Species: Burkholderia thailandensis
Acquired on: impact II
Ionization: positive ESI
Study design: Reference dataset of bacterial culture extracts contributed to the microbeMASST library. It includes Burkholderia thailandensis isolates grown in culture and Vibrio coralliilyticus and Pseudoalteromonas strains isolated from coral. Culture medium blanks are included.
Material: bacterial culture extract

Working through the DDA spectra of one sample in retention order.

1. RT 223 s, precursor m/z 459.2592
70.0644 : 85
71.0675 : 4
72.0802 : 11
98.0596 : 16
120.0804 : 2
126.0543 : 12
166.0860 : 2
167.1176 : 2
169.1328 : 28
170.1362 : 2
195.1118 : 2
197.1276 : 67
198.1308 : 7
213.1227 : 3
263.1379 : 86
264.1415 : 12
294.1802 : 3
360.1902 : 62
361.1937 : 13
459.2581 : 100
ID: C24H35N4O5+; most likely C24H34N4O5 as [M+H]+. No structure assigned. Likely class: Polypeptides. Estimated probability 1.00.
Peak assignments: m/z 459.2581 C24H35N4O5+ (precursor) | m/z 360.1902 C19H26N3O4+ (C5H9NO lost) | m/z 263.1379 C14H19N2O3+ | m/z 197.1276 C10H17N2O2+ | m/z 169.1328 C9H17N2O+ | m/z 126.0543 C6H8NO2+ | m/z 98.0596 C5H8NO+ | m/z 72.0802 C4H10N+ | m/z 70.0644 C4H8N+
Candidates for C24H34N4O5 [M+H]+, with the chance of each: CC(C)C(N)C(=O)N1CCCC1C(=O)N1CCCC1C(=O)NC(Cc1ccccc1)C(=O)O (in silico), p=0.22 | none of these, p=0.78

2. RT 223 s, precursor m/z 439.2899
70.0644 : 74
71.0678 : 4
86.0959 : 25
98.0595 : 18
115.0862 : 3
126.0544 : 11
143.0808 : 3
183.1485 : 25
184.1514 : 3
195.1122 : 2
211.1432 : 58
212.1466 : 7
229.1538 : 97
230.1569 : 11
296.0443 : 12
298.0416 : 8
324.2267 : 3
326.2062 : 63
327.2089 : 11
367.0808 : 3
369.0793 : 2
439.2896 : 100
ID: C22H39N4O5+; most likely C22H38N4O5 as [M+H]+. No structure assigned. Likely class: Polypeptides. Estimated probability 1.00.
Peak assignments: m/z 439.2896 C22H39N4O5+ (precursor) | m/z 326.2062 C16H28N3O4+ | m/z 229.1538 C11H21N2O3+ | m/z 211.1432 C11H19N2O2+ | m/z 183.1485 C10H19N2O+ | m/z 126.0544 C6H8NO2+ | m/z 98.0595 C5H8NO+ | m/z 86.0959 C5H12N+ | m/z 70.0644 C4H8N+
Candidates for C22H38N4O5 [M+H]+, with the chance of each: CCC(C)C(N)C(=O)N1CCCC1C(=O)N1CCCC1C(=O)NC(C(=O)O)C(C)CC (in silico), p=0.04 | CC(C)CC(N)C(=O)N1CCCC1C(=O)N1CCCC1C(=O)NC(CC(C)C)C(=O)O, p=0.04 | CCC(C)C(NC(=O)C1CCCN1C(=O)C1CCCN1C(=O)C(N)CC(C)C)C(=O)O (in silico), p=0.03 | none of these, p=0.89

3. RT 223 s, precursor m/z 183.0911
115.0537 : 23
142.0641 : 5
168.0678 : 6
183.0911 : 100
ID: C12H10N2, seen as [M+H]+; assigned to Harman, Cc1nccc2c1[nH]c1ccccc12. Estimated probability 0.92.
Peak assignments: m/z 183.0911 C12H11N2+ (precursor) | m/z 168.0678 C11H8N2+• | m/z 142.0641 C10H8N+ (C2H3N lost) | m/z 115.0537 C9H7+ (C3H4N2 lost)
Candidates for C12H10N2 [M+H]+, with the chance of each: Harman, Cc1nccc2c1[nH]c1ccccc12, p=0.92 | none of these, p=0.08

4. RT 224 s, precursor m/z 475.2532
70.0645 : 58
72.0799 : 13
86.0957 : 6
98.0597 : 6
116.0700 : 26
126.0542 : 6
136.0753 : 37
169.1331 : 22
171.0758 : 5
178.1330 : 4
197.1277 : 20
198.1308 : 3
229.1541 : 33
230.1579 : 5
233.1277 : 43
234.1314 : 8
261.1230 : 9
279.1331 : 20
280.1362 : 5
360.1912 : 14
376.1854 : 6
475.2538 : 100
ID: C24H35N4O6+; most likely C24H34N4O6 as [M+H]+. No structure assigned. Likely class: Polypeptides. Estimated probability 0.99.
Peak assignments: m/z 475.2538 C24H35N4O6+ (precursor) | m/z 376.1854 C19H26N3O5+ (C5H9NO lost) | m/z 360.1912 C19H26N3O4+ | m/z 279.1331 C14H19N2O4+ | m/z 261.1230 C14H17N2O3+ | m/z 233.1277 C13H17N2O2+ | m/z 229.1541 C11H21N2O3+ | m/z 197.1277 C10H17N2O2+ | m/z 178.1330 C10H16N3+ | m/z 171.0758 C7H11N2O3+ | m/z 169.1331 C9H17N2O+ | m/z 136.0753 C8H10NO+ | m/z 126.0542 C6H8NO2+ | m/z 116.0700 C5H10NO2+ | m/z 98.0597 C5H8NO+ | m/z 86.0957 C5H12N+ | m/z 72.0799 C4H10N+ | m/z 70.0645 C4H8N+
Candidates for C24H34N4O6 [M+H]+, with the chance of each: CC(C)C(N)C(=O)N1CCCC1C(=O)NC(Cc1ccc(O)cc1)C(=O)N1CCCC1C(=O)O (in silico), p=0.19 | none of these, p=0.81

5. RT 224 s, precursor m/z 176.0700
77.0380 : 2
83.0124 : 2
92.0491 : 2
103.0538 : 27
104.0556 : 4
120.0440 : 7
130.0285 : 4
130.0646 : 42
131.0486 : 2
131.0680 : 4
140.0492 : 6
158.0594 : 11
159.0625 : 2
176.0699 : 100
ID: C10H10NO2+; most likely C10H9NO2 as [M+H]+. No structure assigned. Estimated probability 1.00.
Peak assignments: m/z 176.0699 C10H10NO2+ (precursor) | m/z 158.0594 C10H8NO+ (H2O lost) | m/z 140.0492 C10H6N+ (2 H2O lost) | m/z 131.0486 C9H7O+ (CH3NO lost) | m/z 130.0646 C9H8N+ (CH2O2 lost) | m/z 120.0440 C7H6NO+ (C3H4O lost) | m/z 103.0538 C8H7+ (C2H3NO2 lost) | m/z 92.0491 C6H6N+ (C4H4O2 lost) | m/z 83.0124 C4H3O2+ (C6H7N lost) | m/z 77.0380 C6H5+ (C4H5NO2 lost)
Candidates for C10H9NO2 [M+H]+, with the chance of each: 4-hydroxy-3-methyl-1H-quinolin-2-one, Cc1c(O)c2ccccc2[nH]c1=O, p=0.35 | 7-hydroxy-8-methyl-1H-quinolin-2-one, Cc1c(O)ccc2ccc(=O)[nH]c12, p=0.03 | none of these, p=0.62

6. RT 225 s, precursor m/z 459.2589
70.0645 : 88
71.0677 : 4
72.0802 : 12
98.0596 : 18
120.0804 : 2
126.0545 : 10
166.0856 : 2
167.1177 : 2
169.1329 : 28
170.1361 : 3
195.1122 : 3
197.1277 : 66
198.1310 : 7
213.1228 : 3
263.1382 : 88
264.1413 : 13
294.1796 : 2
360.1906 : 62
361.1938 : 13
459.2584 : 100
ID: C24H35N4O5+; most likely C24H34N4O5 as [M+H]+. No structure assigned. Estimated probability 1.00.
Peak assignments: m/z 360.1906 C19H26N3O4+ (C5H9NO lost) | m/z 263.1382 C14H19N2O3+ | m/z 197.1277 C10H17N2O2+ | m/z 169.1329 C9H17N2O+ | m/z 126.0545 C6H8NO2+ | m/z 98.0596 C5H8NO+ | m/z 72.0802 C4H10N+ | m/z 70.0645 C4H8N+
Candidates for C24H34N4O5 [M+H]+, with the chance of each: CC(C)C(N)C(=O)N1CCCC1C(=O)N1CCCC1C(=O)NC(Cc1ccccc1)C(=O)O (in silico), p=0.22 | none of these, p=0.78

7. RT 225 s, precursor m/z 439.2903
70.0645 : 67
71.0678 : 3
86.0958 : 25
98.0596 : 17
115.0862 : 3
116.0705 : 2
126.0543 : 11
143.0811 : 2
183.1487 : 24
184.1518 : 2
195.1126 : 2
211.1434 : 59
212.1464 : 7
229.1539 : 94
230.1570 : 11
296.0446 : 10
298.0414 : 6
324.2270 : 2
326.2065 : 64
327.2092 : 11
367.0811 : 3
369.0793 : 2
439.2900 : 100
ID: C22H39N4O5+; most likely C22H38N4O5 as [M+H]+. No structure assigned. Estimated probability 1.00.
Peak assignments: m/z 439.2900 C22H39N4O5+ (precursor) | m/z 326.2065 C16H28N3O4+ | m/z 229.1539 C11H21N2O3+ | m/z 211.1434 C11H19N2O2+ | m/z 183.1487 C10H19N2O+ | m/z 126.0543 C6H8NO2+ | m/z 98.0596 C5H8NO+ | m/z 86.0958 C5H12N+ | m/z 70.0645 C4H8N+
Candidates for C22H38N4O5 [M+H]+, with the chance of each: CCC(C)C(N)C(=O)N1CCCC1C(=O)N1CCCC1C(=O)NC(C(=O)O)C(C)CC (in silico), p=0.04 | CC(C)CC(N)C(=O)N1CCCC1C(=O)N1CCCC1C(=O)NC(CC(C)C)C(=O)O, p=0.04 | CCC(C)C(NC(=O)C1CCCN1C(=O)C1CCCN1C(=O)C(N)CC(C)C)C(=O)O (in silico), p=0.03 | none of these, p=0.89

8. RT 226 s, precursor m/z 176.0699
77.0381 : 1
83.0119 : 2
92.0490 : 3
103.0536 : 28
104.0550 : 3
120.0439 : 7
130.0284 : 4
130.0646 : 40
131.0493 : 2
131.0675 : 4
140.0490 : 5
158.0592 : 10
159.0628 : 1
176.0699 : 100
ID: C10H10NO2+; most likely C10H9NO2 as [M+H]+. No structure assigned. Estimated probability 1.00.
Peak assignments: m/z 176.0699 C10H10NO2+ (precursor) | m/z 158.0592 C10H8NO+ (H2O lost) | m/z 140.0490 C10H6N+ (2 H2O lost) | m/z 131.0493 C9H7O+ (CH3NO lost) | m/z 130.0646 C9H8N+ (CH2O2 lost) | m/z 120.0439 C7H6NO+ (C3H4O lost) | m/z 103.0536 C8H7+ (C2H3NO2 lost) | m/z 92.0490 C6H6N+ (C4H4O2 lost) | m/z 83.0119 C4H3O2+ (C6H7N lost)
Candidates for C10H9NO2 [M+H]+, with the chance of each: 4-hydroxy-3-methyl-1H-quinolin-2-one, Cc1c(O)c2ccccc2[nH]c1=O, p=0.35 | 7-hydroxy-8-methyl-1H-quinolin-2-one, Cc1c(O)ccc2ccc(=O)[nH]c12, p=0.03 | none of these, p=0.62

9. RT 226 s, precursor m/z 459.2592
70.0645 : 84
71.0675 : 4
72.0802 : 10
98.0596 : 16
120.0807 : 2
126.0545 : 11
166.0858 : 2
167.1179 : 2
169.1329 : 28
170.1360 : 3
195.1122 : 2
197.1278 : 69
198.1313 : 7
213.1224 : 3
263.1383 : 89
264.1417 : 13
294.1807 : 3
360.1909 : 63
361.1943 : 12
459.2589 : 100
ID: C24H35N4O5+; most likely C24H34N4O5 as [M+H]+. No structure assigned. Likely class: Polypeptides. Estimated probability 1.00.
Peak assignments: m/z 360.1909 C19H26N3O4+ (C5H9NO lost) | m/z 263.1383 C14H19N2O3+ | m/z 197.1278 C10H17N2O2+ | m/z 169.1329 C9H17N2O+ | m/z 126.0545 C6H8NO2+ | m/z 98.0596 C5H8NO+ | m/z 72.0802 C4H10N+ | m/z 70.0645 C4H8N+
Candidates for C24H34N4O5 [M+H]+, with the chance of each: CC(C)C(N)C(=O)N1CCCC1C(=O)N1CCCC1C(=O)NC(Cc1ccccc1)C(=O)O (in silico), p=0.22 | none of these, p=0.78

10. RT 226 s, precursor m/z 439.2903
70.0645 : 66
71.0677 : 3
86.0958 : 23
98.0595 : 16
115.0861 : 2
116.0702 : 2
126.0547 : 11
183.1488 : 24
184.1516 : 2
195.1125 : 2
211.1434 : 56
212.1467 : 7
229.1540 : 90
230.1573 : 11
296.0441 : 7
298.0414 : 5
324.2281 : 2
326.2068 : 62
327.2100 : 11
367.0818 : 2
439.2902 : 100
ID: C22H39N4O5+; most likely C22H38N4O5 as [M+H]+. No structure assigned. Estimated probability 1.00.
Peak assignments: m/z 439.2902 C22H39N4O5+ (precursor) | m/z 326.2068 C16H28N3O4+ | m/z 229.1540 C11H21N2O3+ | m/z 211.1434 C11H19N2O2+ | m/z 183.1488 C10H19N2O+ | m/z 126.0547 C6H8NO2+ | m/z 98.0595 C5H8NO+ | m/z 86.0958 C5H12N+ | m/z 70.0645 C4H8N+
Candidates for C22H38N4O5 [M+H]+, with the chance of each: CCC(C)C(N)C(=O)N1CCCC1C(=O)N1CCCC1C(=O)NC(C(=O)O)C(C)CC (in silico), p=0.04 | CC(C)CC(N)C(=O)N1CCCC1C(=O)N1CCCC1C(=O)NC(CC(C)C)C(=O)O, p=0.04 | CCC(C)C(NC(=O)C1CCCN1C(=O)C1CCCN1C(=O)C(N)CC(C)C)C(=O)O (in silico), p=0.03 | none of these, p=0.89

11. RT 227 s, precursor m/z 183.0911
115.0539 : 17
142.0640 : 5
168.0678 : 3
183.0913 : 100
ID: C12H10N2, seen as [M+H]+; assigned to Harman, Cc1nccc2c1[nH]c1ccccc12. Likely class: Harmala alkaloids. Estimated probability 0.92.
Peak assignments: m/z 183.0913 C12H11N2+ (precursor) | m/z 168.0678 C11H8N2+• | m/z 142.0640 C10H8N+ (C2H3N lost) | m/z 115.0539 C9H7+ (C3H4N2 lost)
Candidates for C12H10N2 [M+H]+, with the chance of each: Harman, Cc1nccc2c1[nH]c1ccccc12, p=0.92 | none of these, p=0.08

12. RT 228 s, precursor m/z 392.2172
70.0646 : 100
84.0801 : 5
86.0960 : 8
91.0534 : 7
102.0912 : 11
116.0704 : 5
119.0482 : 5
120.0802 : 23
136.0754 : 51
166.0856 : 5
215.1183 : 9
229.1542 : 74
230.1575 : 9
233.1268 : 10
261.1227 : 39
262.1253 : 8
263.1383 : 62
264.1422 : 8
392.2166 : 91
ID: C20H30N3O5+; most likely C20H29N3O5 as [M+H]+. No structure assigned. Estimated probability 0.96.
Peak assignments: m/z 392.2166 C20H30N3O5+ (precursor) | m/z 263.1383 C14H19N2O3+ | m/z 261.1227 C14H17N2O3+ | m/z 233.1268 C13H17N2O2+ | m/z 229.1542 C11H21N2O3+ | m/z 166.0856 C9H12NO2+ | m/z 136.0754 C8H10NO+ | m/z 120.0802 C8H10N+ | m/z 119.0482 C8H7O+ | m/z 116.0704 C5H10NO2+ | m/z 102.0912 C5H12NO+ | m/z 91.0534 C7H7+ | m/z 86.0960 C5H12N+ | m/z 84.0801 C5H10N+ | m/z 70.0646 C4H8N+

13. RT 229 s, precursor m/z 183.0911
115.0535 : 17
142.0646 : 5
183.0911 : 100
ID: Composition C12H11N2+; not identified further. Estimated probability 1.00.
Peak assignments: m/z 183.0911 C12H11N2+ (precursor) | m/z 142.0646 C10H8N+ (C2H3N lost) | m/z 115.0535 C9H7+ (C3H4N2 lost)

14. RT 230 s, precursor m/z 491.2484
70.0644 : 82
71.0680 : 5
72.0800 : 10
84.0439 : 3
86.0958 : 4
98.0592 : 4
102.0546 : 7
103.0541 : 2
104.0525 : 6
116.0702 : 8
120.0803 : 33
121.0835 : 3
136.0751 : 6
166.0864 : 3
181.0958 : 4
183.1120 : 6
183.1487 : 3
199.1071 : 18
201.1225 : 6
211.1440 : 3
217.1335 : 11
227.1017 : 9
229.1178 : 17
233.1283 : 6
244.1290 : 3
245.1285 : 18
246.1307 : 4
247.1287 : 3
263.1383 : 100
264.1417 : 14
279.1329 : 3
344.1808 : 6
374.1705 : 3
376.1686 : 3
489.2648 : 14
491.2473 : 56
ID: C24H35N4O7+; most likely C24H34N4O7 as [M+H]+. No structure assigned. Estimated probability 0.92.
Peak assignments: m/z 491.2473 C24H35N4O7+ (precursor) | m/z 344.1808 C15H26N3O6+ | m/z 263.1383 C14H19N2O3+ | m/z 233.1283 C13H17N2O2+ | m/z 229.1178 C10H17N2O4+ | m/z 227.1017 C10H15N2O4+ | m/z 217.1335 C13H17N2O+ | m/z 201.1225 C9H17N2O3+ | m/z 199.1071 C9H15N2O3+ | m/z 183.1120 C9H15N2O2+ | m/z 181.0958 C9H13N2O2+ | m/z 136.0751 C8H10NO+ | m/z 120.0803 C8H10N+ | m/z 116.0702 C5H10NO2+ | m/z 102.0546 C4H8NO2+ | m/z 72.0800 C4H10N+ | m/z 70.0644 C4H8N+
Candidates for C24H34N4O7 [M+H]+, with the chance of each: CC(C)C(NC(=O)C(CCC(=O)O)NC(=O)C1CCCN1C(=O)C(N)Cc1ccccc1)C(=O)O (in silico), p=0.08 | CC(C)C(N)C(=O)NC(CCC(=O)O)C(=O)N1CCCC1C(=O)NC(Cc1ccccc1)C(=O)O (in silico), p=0.05 | none of these, p=0.87

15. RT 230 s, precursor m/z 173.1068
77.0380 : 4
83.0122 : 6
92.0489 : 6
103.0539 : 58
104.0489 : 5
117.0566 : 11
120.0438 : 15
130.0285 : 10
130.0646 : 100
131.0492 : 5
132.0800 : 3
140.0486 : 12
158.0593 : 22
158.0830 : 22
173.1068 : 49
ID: Composition C11H13N2+; not identified further. Estimated probability 0.99.
Peak assignments: m/z 173.1068 C11H13N2+ (precursor) | m/z 158.0830 C10H10N2+• | m/z 130.0646 C9H8N+ (C2H5N lost) | m/z 117.0566 C8H7N+• | m/z 104.0489 C7H6N+ (C4H7N lost) | m/z 103.0539 C8H7+ (C3H6N2 lost) | m/z 92.0489 C6H6N+ (C5H7N lost) | m/z 77.0380 C6H5+ (C5H8N2 lost)

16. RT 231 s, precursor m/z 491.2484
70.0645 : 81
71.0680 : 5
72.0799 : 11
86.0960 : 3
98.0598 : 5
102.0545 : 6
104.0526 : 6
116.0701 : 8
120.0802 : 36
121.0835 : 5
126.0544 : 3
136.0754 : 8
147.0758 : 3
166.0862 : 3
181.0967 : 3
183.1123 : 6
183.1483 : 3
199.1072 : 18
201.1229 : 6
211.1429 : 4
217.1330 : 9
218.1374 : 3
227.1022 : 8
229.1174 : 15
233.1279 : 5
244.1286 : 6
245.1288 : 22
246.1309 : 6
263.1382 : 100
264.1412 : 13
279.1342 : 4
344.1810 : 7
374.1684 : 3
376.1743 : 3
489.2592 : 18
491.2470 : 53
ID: C24H35N4O7+; most likely C24H34N4O7 as [M+H]+. No structure assigned. Estimated probability 0.92.
Peak assignments: m/z 491.2470 C24H35N4O7+ (precursor) | m/z 344.1810 C15H26N3O6+ | m/z 263.1382 C14H19N2O3+ | m/z 244.1286 C10H18N3O4+ | m/z 233.1279 C13H17N2O2+ | m/z 229.1174 C10H17N2O4+ | m/z 227.1022 C10H15N2O4+ | m/z 217.1330 C13H17N2O+ | m/z 201.1229 C9H17N2O3+ | m/z 199.1072 C9H15N2O3+ | m/z 183.1123 C9H15N2O2+ | m/z 136.0754 C8H10NO+ | m/z 120.0802 C8H10N+ | m/z 116.0701 C5H10NO2+ | m/z 102.0545 C4H8NO2+ | m/z 98.0598 C5H8NO+ | m/z 72.0799 C4H10N+ | m/z 70.0645 C4H8N+
Candidates for C24H34N4O7 [M+H]+, with the chance of each: CC(C)C(NC(=O)C(CCC(=O)O)NC(=O)C1CCCN1C(=O)C(N)Cc1ccccc1)C(=O)O (in silico), p=0.08 | CC(C)C(N)C(=O)NC(CCC(=O)O)C(=O)N1CCCC1C(=O)NC(Cc1ccccc1)C(=O)O (in silico), p=0.05 | none of these, p=0.87

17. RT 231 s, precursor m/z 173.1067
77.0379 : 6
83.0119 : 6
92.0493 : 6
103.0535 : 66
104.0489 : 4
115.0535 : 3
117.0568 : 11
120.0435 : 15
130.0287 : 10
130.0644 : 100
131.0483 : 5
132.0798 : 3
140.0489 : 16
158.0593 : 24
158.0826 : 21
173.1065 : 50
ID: Composition C11H13N2+; not identified further. Estimated probability 0.99.
Peak assignments: m/z 173.1065 C11H13N2+ (precursor) | m/z 158.0826 C10H10N2+• | m/z 130.0644 C9H8N+ (C2H5N lost) | m/z 117.0568 C8H7N+• | m/z 103.0535 C8H7+ (C3H6N2 lost) | m/z 92.0493 C6H6N+ (C5H7N lost) | m/z 77.0379 C6H5+ (C5H8N2 lost)

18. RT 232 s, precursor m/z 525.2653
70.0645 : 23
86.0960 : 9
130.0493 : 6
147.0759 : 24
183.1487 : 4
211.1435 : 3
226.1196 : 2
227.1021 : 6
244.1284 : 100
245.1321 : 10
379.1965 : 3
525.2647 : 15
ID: Composition C23H37N6O8+; not identified further. Estimated probability 0.94.
Peak assignments: m/z 525.2647 C23H37N6O8+ (precursor) | m/z 244.1284 C10H18N3O4+ | m/z 147.0759 C5H11N2O3+ | m/z 130.0493 C5H8NO3+ | m/z 86.0960 C5H12N+ | m/z 70.0645 C4H8N+
